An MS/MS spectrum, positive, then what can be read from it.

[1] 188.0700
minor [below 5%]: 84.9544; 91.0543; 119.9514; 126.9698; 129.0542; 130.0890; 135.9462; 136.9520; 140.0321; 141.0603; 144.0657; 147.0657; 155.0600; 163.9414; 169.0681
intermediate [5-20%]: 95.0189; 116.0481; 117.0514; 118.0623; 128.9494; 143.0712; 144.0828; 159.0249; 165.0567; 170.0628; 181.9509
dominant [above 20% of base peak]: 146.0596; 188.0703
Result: Composition C11H10NO2+; not identified further. Estimated probability 0.98. tR 138 s.
Fragment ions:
  188.0703: precursor
  146.0596: C9H8NO+ loss of C2H2O
  91.0543: C7H7+ loss of C4H3NO2

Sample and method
Species: Homo sapiens
Acquired on: maXis impact HD
Material: stool (fecal swab)
Method: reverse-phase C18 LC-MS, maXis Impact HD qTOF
Extract: 90% ethanol-water
Data set: American Gut Phase 1 - Metabolomics
